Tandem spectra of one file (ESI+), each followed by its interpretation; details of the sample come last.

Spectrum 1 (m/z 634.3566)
strong (>30%): 634.357 [C30H48N7O8+ (precursor)] 244.130 129.101 [C6H13N2O+]
medium (5-30%): 391.235 343.199 328.167 292.167 256.165 [C12H22N3O3+] 245.131 181.098 [C9H13N2O2+] 147.076 [C5H11N2O3+] 136.075 [C8H10NO+] 130.049 [C5H8NO3+] 84.080 [C5H10N+]
weak (<5%): 571.324 [C29H43N6O6+ (CH5NO2 lost)] 392.237 244.167 227.104
ID: C30H48N7O8+; most likely C30H47N7O8 as [M+H]+. No structure assigned. Class: Carboxylic acids and derivatives. Estimated probability 0.97. RT = 100 s.
Chance of each structure for C30H47N7O8 [M+H]+: 21% CC(C)C(NC(=O)C(CCCCN)NC(=O)C(N)Cc1ccc(O)cc1)C(=O)N1CCCC1C(=O)NC(CCC(N)=O)C(=O)O (in silico); 4% CC(C)C(NC(=O)C(Cc1ccc(O)cc1)NC(=O)C(N)CCCCN)C(=O)N1CCCC1C(=O)NC(CCC(N)=O)C(=O)O (in silico); 75% none of these

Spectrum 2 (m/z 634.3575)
strong (>30%): 634.355 [C30H48N7O8+ (precursor)] 244.129 129.101 [C6H13N2O+]
medium (5-30%): 571.322 [C29H43N6O6+ (CH5NO2 lost)] 391.234 343.200 328.164 [C18H22N3O3+] 292.165 [C15H22N3O3+] 280.095 256.167 254.131 245.131 244.167 181.096 [C9H13N2O2+] 147.076 [C5H11N2O3+] 136.076 [C8H10NO+] 84.080 [C5H10N+]
weak (<5%): 245.095
ID: C30H48N7O8+; most likely C30H47N7O8 as [M+H]+. No structure assigned. Estimated probability 0.96. RT = 97 s.
Chance of each structure for C30H47N7O8 [M+H]+: 21% CC(C)C(NC(=O)C(CCCCN)NC(=O)C(N)Cc1ccc(O)cc1)C(=O)N1CCCC1C(=O)NC(CCC(N)=O)C(=O)O (in silico); 4% CC(C)C(NC(=O)C(Cc1ccc(O)cc1)NC(=O)C(N)CCCCN)C(=O)N1CCCC1C(=O)NC(CCC(N)=O)C(=O)O (in silico); 75% none of these

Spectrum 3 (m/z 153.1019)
strong (>30%): 153.102 [C8H13N2O+ (precursor)] 135.090 [C8H11N2+ (H2O lost)]
medium (5-30%): 123.091 [C7H11N2+ (CH2O lost)]
weak (<5%): 134.086 126.121 124.095 122.084 121.073 120.981 120.068 113.965 110.082 110.066 107.055 106.064
ID: C8H13N2O+; most likely C8H12N2O as [M+H]+. No structure assigned. Estimated probability 0.95. RT = 104 s.
Chance of each structure for C8H12N2O [M+H]+: 30% 2-(3,6-dimethylpyrazin-2-yl)ethanol, Cc1cnc(C)c(CCO)n1; 7% 2-(5,6-dimethylpyrazin-2-yl)ethanol, Cc1ncc(CCO)nc1C; 6% Cc1cnc(CCO)c(C)n1 (in silico); 57% none of these

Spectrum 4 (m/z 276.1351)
strong (>30%): 259.108 [C14H15N2O3+ (NH3 lost)] 231.113 [C13H15N2O2+ (CH3NO lost)] 130.064 [C9H8N+ (C5H10N2O3 lost)] 120.080 [C8H10N+ (C6H8N2O3 lost)]
medium (5-30%): 260.106 234.109 [C13H16NO3+ (CH2N2 lost)] 232.116 197.128 186.089 [C7H12N3O3+ (C7H6 lost)] 158.099 148.080 131.067 131.047 121.081 110.072 91.054 [C7H7+ (C7H11N3O3 lost)] 84.044 [C4H6NO+ (C10H12N2O2 lost)]
weak (<5%): 175.116
ID: The ion is C14H18N3O3+. Class: Carboxylic acids and derivatives. Estimated probability 1.00. RT = 102 s.
Chance of each structure for C14H17N3O3 [M+H]+: 30% Cyclo(S-Phe-S-Gln), NC(=O)CCC1NC(=O)C(Cc2ccccc2)NC1=O; 70% none of these

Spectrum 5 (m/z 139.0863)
strong (>30%): 139.087 [C7H11N2O+ (precursor)]
medium (5-30%): 122.041 121.074 [C7H9N2+ (H2O lost)] 110.056 109.075 [C6H9N2+ (CH2O lost)]
weak (<5%): 121.051
ID: C7H11N2O+; most likely C7H10N2O as [M+H]+. No structure assigned. Estimated probability 0.93. RT = 98 s.
Chance of each structure for C7H10N2O [M+H]+: 15% (5,6-dimethylpyrimidin-4-yl)methanol, Cc1ncnc(CO)c1C; 7% [(5-methyl-2-pyridinyl)amino]methanol, Cc1ccc(NCO)nc1; 5% 3-(1H-imidazol-2-yl)but-3-en-1-ol, C=C(CCO)c1ncc[nH]1; 73% none of these

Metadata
Organism listed for the study: Escherichia coli
MS platform: maXis 4G
Preparation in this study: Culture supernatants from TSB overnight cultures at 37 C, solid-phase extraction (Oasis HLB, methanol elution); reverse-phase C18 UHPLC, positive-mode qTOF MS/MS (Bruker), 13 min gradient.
Extract: solid-phase extraction, methanol eluate
Medium: tryptic soy broth
Material: culture supernatant
Project: AMG Bloom Attack
Tags: bacteria, cultures, bloom
Repository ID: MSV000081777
